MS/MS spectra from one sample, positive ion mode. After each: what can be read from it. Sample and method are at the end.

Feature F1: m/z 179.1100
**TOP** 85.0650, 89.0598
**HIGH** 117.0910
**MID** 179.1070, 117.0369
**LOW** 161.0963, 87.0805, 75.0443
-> Ion C8H19O2S+; neutral C8H18O2S, RDBE 0; structure open. Retention time: 1.0 min.
Peaks:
85.0650 = C5H9O+ (loss of C3H10OS)
87.0805 = C5H11O+ (loss of C3H8OS)
117.0369 = C5H9OS+ (loss of C3H10O)
117.0910 = C6H13O2+ (loss of C2H6S)

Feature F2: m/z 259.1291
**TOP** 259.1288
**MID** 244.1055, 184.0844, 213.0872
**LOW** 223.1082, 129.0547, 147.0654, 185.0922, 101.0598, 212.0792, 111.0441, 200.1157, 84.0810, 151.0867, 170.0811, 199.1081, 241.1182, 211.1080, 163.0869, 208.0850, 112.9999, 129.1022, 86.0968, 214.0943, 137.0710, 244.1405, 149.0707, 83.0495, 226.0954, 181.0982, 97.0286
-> The ion is C11H19N2O5+. Likely class: Carboxylic acids and derivatives. Retention time: 0.9 min.
Peaks:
84.0810 = C5H10N+
101.0598 = C5H9O2+
111.0441 = C6H7O2+
129.0547 = C6H9O3+
147.0654 = C6H11O4+
151.0867 = C8H11N2O+
163.0869 = C9H11N2O+ (loss of C2H8O4)
170.0811 = C8H12NO3+ (loss of C3H7NO2)
184.0844 = C8H12N2O3+•
185.0922 = C8H13N2O3+ (loss of C3H6O2)
199.1081 = C9H15N2O3+ (loss of C2H4O2)
211.1080 = C10H15N2O3+ (loss of CH4O2)
212.0792 = C9H12N2O4+•
213.0872 = C9H13N2O4+ (loss of C2H6O)
223.1082 = C11H15N2O3+ (loss of 2 H2O)
241.1182 = C11H17N2O4+ (loss of H2O)
244.1055 = C10H16N2O5+•
259.1288 = C11H19N2O5+ precursor

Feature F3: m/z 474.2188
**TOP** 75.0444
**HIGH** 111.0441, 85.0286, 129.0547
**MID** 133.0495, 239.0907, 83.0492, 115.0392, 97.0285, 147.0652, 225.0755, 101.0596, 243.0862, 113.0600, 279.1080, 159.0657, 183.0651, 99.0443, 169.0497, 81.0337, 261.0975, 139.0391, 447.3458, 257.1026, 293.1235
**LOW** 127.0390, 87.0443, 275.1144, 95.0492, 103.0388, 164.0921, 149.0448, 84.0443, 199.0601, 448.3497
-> Ion C18H36NO13+, likely [M+NH4]+ of C18H32O13; structure open. Retention time: 1.0 min.
Peaks:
75.0444 = C3H7O2+
81.0337 = C5H5O+
83.0492 = C5H7O+
85.0286 = C4H5O2+
87.0443 = C4H7O2+
97.0285 = C5H5O2+
99.0443 = C5H7O2+
101.0596 = C5H9O2+
111.0441 = C6H7O2+
113.0600 = C6H9O2+
115.0392 = C5H7O3+
127.0390 = C6H7O3+
129.0547 = C6H9O3+
133.0495 = C5H9O4+
139.0391 = C7H7O3+
147.0652 = C6H11O4+
159.0657 = C7H11O4+
169.0497 = C8H9O4+
183.0651 = C9H11O4+
225.0755 = C11H13O5+
239.0907 = C12H15O5+
243.0862 = C11H15O6+
257.1026 = C12H17O6+
279.1080 = C11H19O8+
293.1235 = C12H21O8+

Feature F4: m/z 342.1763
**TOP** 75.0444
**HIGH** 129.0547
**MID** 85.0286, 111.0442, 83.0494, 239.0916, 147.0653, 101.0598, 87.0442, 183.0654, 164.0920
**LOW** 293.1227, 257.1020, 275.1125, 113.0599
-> Ion C13H28NO9+, likely [M+NH4]+ of C13H24O9; structure open. Likely class: Organooxygen compounds. Retention time: 0.9 min.
Peaks:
75.0444 = C3H7O2+
83.0494 = C5H7O+
85.0286 = C4H5O2+
87.0442 = C4H7O2+
101.0598 = C5H9O2+
111.0442 = C6H7O2+
129.0547 = C6H9O3+
147.0653 = C6H11O4+
164.0920 = C6H14NO4+
183.0654 = C9H11O4+
239.0916 = C12H15O5+

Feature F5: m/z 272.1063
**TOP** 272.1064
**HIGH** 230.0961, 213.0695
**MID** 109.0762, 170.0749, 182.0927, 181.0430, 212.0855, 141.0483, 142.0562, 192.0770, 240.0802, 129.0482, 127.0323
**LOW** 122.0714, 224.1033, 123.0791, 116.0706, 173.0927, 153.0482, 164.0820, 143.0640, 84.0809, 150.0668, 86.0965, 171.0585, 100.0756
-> Ion C11H18N3O3S+, likely [M+H]+ of C11H17N3O3S; structure open. Likely class: Carboxylic acids and derivatives. Retention time: 1.6 min.
Peaks:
109.0762 = C6H9N2+
116.0706 = C5H10NO2+
122.0714 = C6H8N3+
127.0323 = C5H7N2S+
129.0482 = C5H9N2S+
141.0483 = C6H9N2S+
153.0482 = C7H9N2S+
164.0820 = C8H10N3O+
170.0749 = C7H12N3S+
173.0927 = C7H13N2O3+ (loss of C4H5NS)
181.0430 = C8H9N2OS+ (loss of C3H9NO2)
182.0927 = C8H12N3O2+ (loss of C3H6OS)
192.0770 = C9H10N3O2+ (loss of C2H8OS)
212.0855 = C9H14N3OS+ (loss of C2H4O2)
213.0695 = C9H13N2O2S+ (loss of C2H5NO)
224.1033 = C10H14N3O3+ (loss of CH4S)
230.0961 = C9H16N3O2S+ (loss of C2H2O)
240.0802 = C10H14N3O2S+ (loss of CH4O)
272.1064 = C11H18N3O3S+ precursor
Structure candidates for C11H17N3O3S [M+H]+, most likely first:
COC(=O)C(Cc1c(SC)ncn1C)NC(C)=O (in silico) (0.11)
none of these (0.89)

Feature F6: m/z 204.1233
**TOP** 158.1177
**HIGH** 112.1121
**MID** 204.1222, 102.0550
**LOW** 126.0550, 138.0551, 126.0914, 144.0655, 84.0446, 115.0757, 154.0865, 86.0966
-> The ion is C9H18NO4+. Likely class: Carboxylic acids and derivatives. Retention time: 1.3 min.
Peaks:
102.0550 = C4H8NO2+
112.1121 = C7H14N+ (loss of C2H4O4)
126.0550 = C6H8NO2+ (loss of C3H10O2)
158.1177 = C8H16NO2+ (loss of CH2O2)
204.1222 = C9H18NO4+ precursor

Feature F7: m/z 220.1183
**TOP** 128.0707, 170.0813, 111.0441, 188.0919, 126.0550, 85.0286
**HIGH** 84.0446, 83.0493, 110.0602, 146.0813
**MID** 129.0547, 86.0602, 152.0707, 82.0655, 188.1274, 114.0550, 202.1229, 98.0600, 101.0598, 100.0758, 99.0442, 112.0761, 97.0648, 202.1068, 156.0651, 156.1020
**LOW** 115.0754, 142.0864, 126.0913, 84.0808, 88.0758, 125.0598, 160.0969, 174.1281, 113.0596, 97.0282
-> Ion C9H18NO5+, likely [M+H]+ of C9H17NO5; structure open. Likely class: Organooxygen compounds. Retention time: 1.1 min.
Peaks:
82.0655 = C5H8N+
83.0493 = C5H7O+
84.0446 = C4H6NO+
85.0286 = C4H5O2+
86.0602 = C4H8NO+
97.0648 = C6H9O+
98.0600 = C5H8NO+
99.0442 = C5H7O2+
100.0758 = C5H10NO+
101.0598 = C5H9O2+
110.0602 = C6H8NO+
111.0441 = C6H7O2+
112.0761 = C6H10NO+
114.0550 = C5H8NO2+
115.0754 = C6H11O2+
126.0550 = C6H8NO2+ (loss of C3H10O3)
126.0913 = C7H12NO+ (loss of C2H6O4)
128.0707 = C6H10NO2+ (loss of C3H8O3)
129.0547 = C6H9O3+ (loss of C3H9NO2)
142.0864 = C7H12NO2+ (loss of C2H6O3)
146.0813 = C6H12NO3+ (loss of C3H6O2)
152.0707 = C8H10NO2+ (loss of CH8O3)
156.0651 = C7H10NO3+ (loss of C2H8O2)
156.1020 = C8H14NO2+ (loss of CH2O2 + H2O)
170.0813 = C8H12NO3+ (loss of CH6O2)
188.0919 = C8H14NO4+ (loss of CH4O)
202.1068 = C9H16NO4+ (loss of H2O)

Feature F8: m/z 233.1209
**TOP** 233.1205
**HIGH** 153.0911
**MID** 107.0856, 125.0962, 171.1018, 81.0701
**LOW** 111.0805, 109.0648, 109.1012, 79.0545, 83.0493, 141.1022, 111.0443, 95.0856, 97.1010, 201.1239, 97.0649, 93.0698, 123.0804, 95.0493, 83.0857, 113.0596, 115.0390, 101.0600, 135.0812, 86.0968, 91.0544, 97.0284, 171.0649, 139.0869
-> Formula only (level 4): ion C11H21O3S+; adduct uncertain. Retention time: 1.0 min.
Peaks:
79.0545 = C6H7+
81.0701 = C6H9+
83.0493 = C5H7O+
95.0856 = C7H11+
107.0856 = C8H11+
109.0648 = C7H9O+
109.1012 = C8H13+
111.0443 = C6H7O2+
111.0805 = C7H11O+
125.0962 = C8H13O+
153.0911 = C9H13O2+ (loss of C2H8OS)
171.1018 = C9H15O3+ (loss of C2H6S)
233.1205 = C11H21O3S+ precursor

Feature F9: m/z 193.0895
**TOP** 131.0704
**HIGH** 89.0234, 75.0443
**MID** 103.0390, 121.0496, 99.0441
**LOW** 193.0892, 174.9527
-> Ion C8H17O3S+, likely [M]+ of C8H17O3S; structure open. Retention time: 0.9 min.
Peaks:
75.0443 = C3H7O2+
89.0234 = C3H5O3+
99.0441 = C5H7O2+ (loss of C3H10OS)
103.0390 = C4H7O3+ (loss of C4H10S)
131.0704 = C6H11O3+ (loss of C2H6S)
193.0892 = C8H17O3S+ precursor
Structure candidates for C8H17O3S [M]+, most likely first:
COC(=O)C(O)CCC[S+](C)C (in silico) (0.12)
COC(=O)C(CC[S+](C)C)OC (in silico) (0.03)
none of these (0.85)

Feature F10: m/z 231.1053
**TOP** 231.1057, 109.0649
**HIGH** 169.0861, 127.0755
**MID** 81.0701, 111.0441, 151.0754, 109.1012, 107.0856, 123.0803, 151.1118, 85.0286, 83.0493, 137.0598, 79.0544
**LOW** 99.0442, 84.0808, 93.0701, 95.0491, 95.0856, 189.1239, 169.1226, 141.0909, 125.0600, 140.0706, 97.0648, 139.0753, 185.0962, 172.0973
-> Precursor ion composition C11H19O3S+; no structure assigned. Retention time: 1.2 min.
Peaks:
79.0544 = C6H7+
81.0701 = C6H9+
83.0493 = C5H7O+
85.0286 = C4H5O2+
93.0701 = C7H9+
95.0491 = C6H7O+
99.0442 = C5H7O2+
107.0856 = C8H11+
109.0649 = C7H9O+
109.1012 = C8H13+
111.0441 = C6H7O2+
123.0803 = C8H11O+
127.0755 = C7H11O2+
137.0598 = C8H9O2+ (loss of C3H10OS)
151.0754 = C9H11O2+ (loss of C2H8OS)
151.1118 = C10H15O+ (loss of CH4O2S)
169.0861 = C9H13O3+ (loss of C2H6S)
231.1057 = C11H19O3S+ precursor

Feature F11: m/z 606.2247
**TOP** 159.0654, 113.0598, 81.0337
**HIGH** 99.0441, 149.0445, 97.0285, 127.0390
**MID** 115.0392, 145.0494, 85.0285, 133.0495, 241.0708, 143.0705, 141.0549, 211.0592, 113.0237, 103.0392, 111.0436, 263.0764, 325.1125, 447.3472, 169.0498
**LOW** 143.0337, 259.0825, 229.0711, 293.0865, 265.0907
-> Tentative composition C22H40NO18+. Retention time: 1.0 min.
Peaks:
81.0337 = C5H5O+
85.0285 = C4H5O2+
97.0285 = C5H5O2+
99.0441 = C5H7O2+
103.0392 = C4H7O3+
111.0436 = C6H7O2+
113.0237 = C5H5O3+
113.0598 = C6H9O2+
115.0392 = C5H7O3+
127.0390 = C6H7O3+
133.0495 = C5H9O4+
141.0549 = C7H9O3+
143.0337 = C6H7O4+
143.0705 = C7H11O3+
145.0494 = C6H9O4+
149.0445 = C5H9O5+
159.0654 = C7H11O4+
169.0498 = C8H9O4+
229.0711 = C10H13O6+
241.0708 = C11H13O6+
263.0764 = C10H15O8+
293.0865 = C11H17O9+
325.1125 = C12H21O10+

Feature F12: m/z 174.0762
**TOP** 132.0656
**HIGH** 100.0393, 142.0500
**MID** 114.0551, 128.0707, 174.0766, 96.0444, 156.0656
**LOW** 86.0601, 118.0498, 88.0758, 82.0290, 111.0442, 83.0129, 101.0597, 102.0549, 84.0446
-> Ion C7H12NO4+, likely [M+H]+ of C7H11NO4; structure open. Retention time: 1.3 min.
Peaks:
86.0601 = C4H8NO+ (loss of C3H4O3)
96.0444 = C5H6NO+ (loss of C2H6O3)
100.0393 = C4H6NO2+ (loss of C3H6O2)
114.0551 = C5H8NO2+ (loss of C2H4O2)
128.0707 = C6H10NO2+ (loss of CH2O2)
132.0656 = C5H10NO3+ (loss of C2H2O)
142.0500 = C6H8NO3+ (loss of CH4O)
156.0656 = C7H10NO3+ (loss of H2O)
174.0766 = C7H12NO4+ precursor

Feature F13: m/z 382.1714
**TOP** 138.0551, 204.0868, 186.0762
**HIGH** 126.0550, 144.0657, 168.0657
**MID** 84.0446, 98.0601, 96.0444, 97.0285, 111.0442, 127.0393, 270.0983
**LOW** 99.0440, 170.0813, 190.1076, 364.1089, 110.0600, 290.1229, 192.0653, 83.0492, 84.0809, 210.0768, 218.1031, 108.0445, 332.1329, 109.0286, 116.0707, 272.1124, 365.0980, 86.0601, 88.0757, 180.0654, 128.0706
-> Ion C15H28NO10+, likely [M+H]+ of C15H27NO10; structure open. Likely class: Organooxygen compounds. Retention time: 1.0 min.
Peaks:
83.0492 = C5H7O+
84.0446 = C4H6NO+
96.0444 = C5H6NO+
97.0285 = C5H5O2+
98.0601 = C5H8NO+
99.0440 = C5H7O2+
110.0600 = C6H8NO+
111.0442 = C6H7O2+
126.0550 = C6H8NO2+
127.0393 = C6H7O3+
138.0551 = C7H8NO2+
144.0657 = C6H10NO3+
168.0657 = C8H10NO3+
170.0813 = C8H12NO3+
186.0762 = C8H12NO4+
190.1076 = C8H16NO4+
192.0653 = C10H10NO3+
204.0868 = C8H14NO5+
270.0983 = C12H16NO6+
290.1229 = C12H20NO7+ (loss of C3H8O3)

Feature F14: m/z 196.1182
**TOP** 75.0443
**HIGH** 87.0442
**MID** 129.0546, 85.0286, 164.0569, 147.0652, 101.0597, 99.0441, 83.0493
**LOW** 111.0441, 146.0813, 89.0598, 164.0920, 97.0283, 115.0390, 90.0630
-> The ion is C7H18NO5+. Likely class: Organooxygen compounds. Retention time: 0.9 min.
Peaks:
75.0443 = C3H7O2+
83.0493 = C5H7O+
85.0286 = C4H5O2+
87.0442 = C4H7O2+
99.0441 = C5H7O2+ (loss of C2H11NO3)
101.0597 = C5H9O2+ (loss of C2H9NO3)
111.0441 = C6H7O2+ (loss of CH11NO3)
129.0546 = C6H9O3+ (loss of CH9NO2)
147.0652 = C6H11O4+ (loss of CH7NO)

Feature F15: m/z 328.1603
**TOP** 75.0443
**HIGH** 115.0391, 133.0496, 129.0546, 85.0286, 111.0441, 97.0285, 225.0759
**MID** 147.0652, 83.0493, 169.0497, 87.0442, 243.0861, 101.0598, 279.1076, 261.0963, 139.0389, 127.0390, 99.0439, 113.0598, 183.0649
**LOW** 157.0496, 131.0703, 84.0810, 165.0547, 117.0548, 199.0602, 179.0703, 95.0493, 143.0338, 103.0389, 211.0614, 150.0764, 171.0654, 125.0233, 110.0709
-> Ion C12H26NO9+, likely [M+NH4]+ of C12H22O9; structure open. Likely class: Organooxygen compounds. Retention time: 0.9 min.
Peaks:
75.0443 = C3H7O2+
83.0493 = C5H7O+
85.0286 = C4H5O2+
87.0442 = C4H7O2+
97.0285 = C5H5O2+
99.0439 = C5H7O2+
101.0598 = C5H9O2+
111.0441 = C6H7O2+
113.0598 = C6H9O2+
115.0391 = C5H7O3+
127.0390 = C6H7O3+
129.0546 = C6H9O3+
131.0703 = C6H11O3+
133.0496 = C5H9O4+
139.0389 = C7H7O3+
147.0652 = C6H11O4+
157.0496 = C7H9O4+
165.0547 = C9H9O3+
169.0497 = C8H9O4+
183.0649 = C9H11O4+
225.0759 = C11H13O5+
243.0861 = C11H15O6+ (loss of CH11NO3)
261.0963 = C11H17O7+ (loss of CH9NO2)
279.1076 = C11H19O8+ (loss of CH7NO)

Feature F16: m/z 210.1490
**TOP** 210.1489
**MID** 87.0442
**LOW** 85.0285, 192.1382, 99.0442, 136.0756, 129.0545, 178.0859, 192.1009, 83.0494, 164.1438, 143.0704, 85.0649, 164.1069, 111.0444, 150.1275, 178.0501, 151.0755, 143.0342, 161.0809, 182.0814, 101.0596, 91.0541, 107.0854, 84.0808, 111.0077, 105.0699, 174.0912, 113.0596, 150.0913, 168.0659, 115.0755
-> The ion is C12H20NO2+. Retention time: 1.3 min.
Peaks:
83.0494 = C5H7O+
84.0808 = C5H10N+
85.0285 = C4H5O2+
85.0649 = C5H9O+
87.0442 = C4H7O2+
91.0541 = C7H7+
99.0442 = C5H7O2+
101.0596 = C5H9O2+
105.0699 = C8H9+
107.0854 = C8H11+
111.0444 = C6H7O2+ (loss of C6H13N)
113.0596 = C6H9O2+ (loss of C6H11N)
115.0755 = C6H11O2+ (loss of C6H9N)
136.0756 = C8H10NO+ (loss of C4H10O)
150.0913 = C9H12NO+ (loss of C3H8O)
150.1275 = C10H16N+ (loss of C2H4O2)
151.0755 = C9H11O2+ (loss of C3H9N)
164.1069 = C10H14NO+ (loss of C2H6O)
164.1438 = C11H18N+ (loss of CH2O2)
192.1382 = C12H18NO+ (loss of H2O)
210.1489 = C12H20NO2+ precursor

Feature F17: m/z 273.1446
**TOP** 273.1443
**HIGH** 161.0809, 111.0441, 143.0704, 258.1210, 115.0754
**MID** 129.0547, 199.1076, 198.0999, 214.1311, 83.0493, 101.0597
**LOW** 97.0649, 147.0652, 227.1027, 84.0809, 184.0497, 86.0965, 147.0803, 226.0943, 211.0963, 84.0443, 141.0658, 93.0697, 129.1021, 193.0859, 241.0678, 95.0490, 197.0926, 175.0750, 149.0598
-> Tentative composition C12H21N2O5+. Retention time: 0.9 min.
Peaks:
83.0493 = C5H7O+
84.0809 = C5H10N+
86.0965 = C5H12N+
97.0649 = C6H9O+
101.0597 = C5H9O2+
111.0441 = C6H7O2+
115.0754 = C6H11O2+
129.0547 = C6H9O3+
143.0704 = C7H11O3+
147.0652 = C6H11O4+
147.0803 = C10H11O+
161.0809 = C7H13O4+
198.0999 = C9H14N2O3+•
199.1076 = C9H15N2O3+ (loss of C3H6O2)
227.1027 = C10H15N2O4+ (loss of C2H6O)
258.1210 = C11H18N2O5+•
273.1443 = C12H21N2O5+ precursor

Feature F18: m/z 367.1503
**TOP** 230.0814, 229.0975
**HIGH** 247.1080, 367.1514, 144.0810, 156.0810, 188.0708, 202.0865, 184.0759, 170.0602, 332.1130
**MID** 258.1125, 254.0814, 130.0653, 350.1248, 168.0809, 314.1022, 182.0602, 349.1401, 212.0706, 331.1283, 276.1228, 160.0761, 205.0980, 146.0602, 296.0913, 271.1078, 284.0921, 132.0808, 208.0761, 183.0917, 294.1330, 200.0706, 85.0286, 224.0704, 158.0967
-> Formula C17H22N2O7, ion [M+H]+. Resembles 1-beta-D-Glucopyranosyl-L-tryptophan (C1(O)C(O)C(O)C(CO)OC1n1cc(CC(N)C(=O)O)c2ccccc21) but not peak for peak; possibly an isomer. Compound class: Nucleosides, nucleotides, and analogues / Nucleoside and nucleotide analogues. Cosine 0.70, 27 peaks. Retention time: 1.5 min.
Peaks:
85.0286 = C4H5O2+
130.0653 = C9H8N+
132.0808 = C9H10N+
144.0810 = C10H10N+
146.0602 = C9H8NO+
156.0810 = C11H10N+
158.0967 = C11H12N+
160.0761 = C10H10NO+
168.0809 = C12H10N+
170.0602 = C11H8NO+
182.0602 = C12H8NO+
183.0917 = C12H11N2+
184.0759 = C12H10NO+
188.0708 = C11H10NO2+
200.0706 = C12H10NO2+
202.0865 = C12H12NO2+
208.0761 = C14H10NO+
229.0975 = C13H13N2O2+
230.0814 = C13H12NO3+
258.1125 = C15H16NO3+
276.1228 = C15H18NO4+ (loss of C2H5NO3)
314.1022 = C17H16NO5+ (loss of 2 H2O + NH3)
332.1130 = C17H18NO6+ (loss of H2O + NH3)
367.1514 = C17H23N2O7+ precursor

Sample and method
Source given for the study: environmental samples
MS platform: Q Exactive
Run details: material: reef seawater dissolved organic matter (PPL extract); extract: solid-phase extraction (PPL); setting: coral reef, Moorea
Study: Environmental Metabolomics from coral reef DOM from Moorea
